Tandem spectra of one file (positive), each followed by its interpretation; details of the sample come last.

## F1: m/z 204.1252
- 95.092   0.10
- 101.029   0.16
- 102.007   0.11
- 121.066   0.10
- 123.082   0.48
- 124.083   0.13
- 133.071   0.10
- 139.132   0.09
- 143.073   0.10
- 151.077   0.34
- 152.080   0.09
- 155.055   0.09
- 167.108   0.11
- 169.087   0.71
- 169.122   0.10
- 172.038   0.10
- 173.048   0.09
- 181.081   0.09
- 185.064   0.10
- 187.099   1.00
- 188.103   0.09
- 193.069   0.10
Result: Composition C9H18NO4+; not identified further. Estimated probability 0.95. tR 2.2 min.
Peak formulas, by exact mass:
  121.066 C8H9O+
  123.082 C8H11O+
  143.073 C7H11O3+
  151.077 C9H11O2+
  169.087 C9H13O3+
  187.099 C9H15O4+

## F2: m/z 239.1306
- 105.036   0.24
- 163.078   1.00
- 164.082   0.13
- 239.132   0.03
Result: C13H19O4+; most likely C13H18O4 as [M+H]+. No structure assigned. Likely class: Benzene and substituted derivatives. Estimated probability 1.00. tR 3.9 min.
Candidates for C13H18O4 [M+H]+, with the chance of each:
  1-(2-hydroxypropoxy)propan-2-yl benzoate, CC(O)COCC(C)OC(=O)c1ccccc1 0.30
  3-(3-hydroxypropoxy)propyl benzoate, O=C(OCCCOCCCO)c1ccccc1 0.12
  2-(2-hydroxypropoxy)propyl benzoate, CC(O)COC(C)COC(=O)c1ccccc1 0.06
  1-(1-hydroxypropan-2-yloxy)propan-2-yl benzoate, CC(CO)OCC(C)OC(=O)c1ccccc1 0.06
  2-(1-hydroxypropan-2-yloxy)propyl benzoate, CC(CO)OC(C)COC(=O)c1ccccc1 0.03
  something else 0.43
Peak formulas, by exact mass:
  105.036 C7H5O+
  163.078 C10H11O2+
  239.132 C13H19O4+ (precursor)

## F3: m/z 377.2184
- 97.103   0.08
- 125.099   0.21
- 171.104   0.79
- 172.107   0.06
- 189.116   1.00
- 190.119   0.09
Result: Composition C18H33O8+; not identified further. Likely class: Fatty Acyls. Estimated probability 1.00. tR 3.0 min.
Peak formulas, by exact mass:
  97.103 C7H13+
  171.104 C9H15O3+
  189.116 C9H17O4+

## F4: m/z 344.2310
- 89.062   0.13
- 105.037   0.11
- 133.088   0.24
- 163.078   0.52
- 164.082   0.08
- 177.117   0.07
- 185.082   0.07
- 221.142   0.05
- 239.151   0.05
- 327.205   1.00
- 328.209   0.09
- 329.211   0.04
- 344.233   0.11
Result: C14H30O8, seen as [M+NH4]+; assigned to heptaethylene glycol, OCCOCCOCCOCCOCCOCCOCCO. Likely class: Organooxygen compounds. Estimated probability 0.91. tR 2.3 min.
Candidates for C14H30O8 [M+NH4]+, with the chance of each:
  heptaethylene glycol, OCCOCCOCCOCCOCCOCCOCCO 0.91
  something else 0.09
Peak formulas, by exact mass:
  89.062 C4H9O2+
  133.088 C6H13O3+
  163.078 C10H11O2+
  185.082 C9H13O4+
  239.151 C10H23O6+
  327.205 C14H31O8+
  344.233 C14H34NO8+ (precursor)

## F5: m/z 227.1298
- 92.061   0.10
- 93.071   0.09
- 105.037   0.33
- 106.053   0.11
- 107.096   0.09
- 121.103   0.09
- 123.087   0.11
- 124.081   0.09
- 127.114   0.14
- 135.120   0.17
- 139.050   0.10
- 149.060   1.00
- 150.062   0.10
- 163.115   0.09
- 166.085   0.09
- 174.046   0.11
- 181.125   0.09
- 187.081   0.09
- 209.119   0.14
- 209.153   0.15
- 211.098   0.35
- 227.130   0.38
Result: Composition C12H19O4+; not identified further. Estimated probability 0.94. tR 3.7 min.
Candidates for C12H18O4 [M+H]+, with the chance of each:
  Senkyunolide N, CCCCC1OC(=O)C2=C1CCC(O)C2O 0.09
  6-hexyl-3,3a,6,6a-tetrahydrofuro[3,4-b]furan-2,4-dione, CCCCCCC1OC(=O)C2CC(=O)OC12 0.03
  something else 0.88
Peak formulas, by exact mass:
  93.071 C7H9+
  121.103 C9H13+
  127.114 C8H15O+
  149.060 C9H9O2+
  181.125 C11H17O2+
  209.119 C12H17O3+
  211.098 C11H15O4+
  227.130 C12H19O4+ (precursor)

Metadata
Organism or sample type: Homo sapiens
MS platform: maXis
Study design: Skin and body-site metabolomes of human volunteers (surfers) sampled at several body sites. Each volunteer was swabbed at up to nine body sites, allowing comparison of metabolite profiles between body sites.
Preparation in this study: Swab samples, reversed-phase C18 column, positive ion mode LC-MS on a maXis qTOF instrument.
This injection: material: skin swab, hand; method: C18 column, positive mode, maXis
Study: Surferbiome Morocco
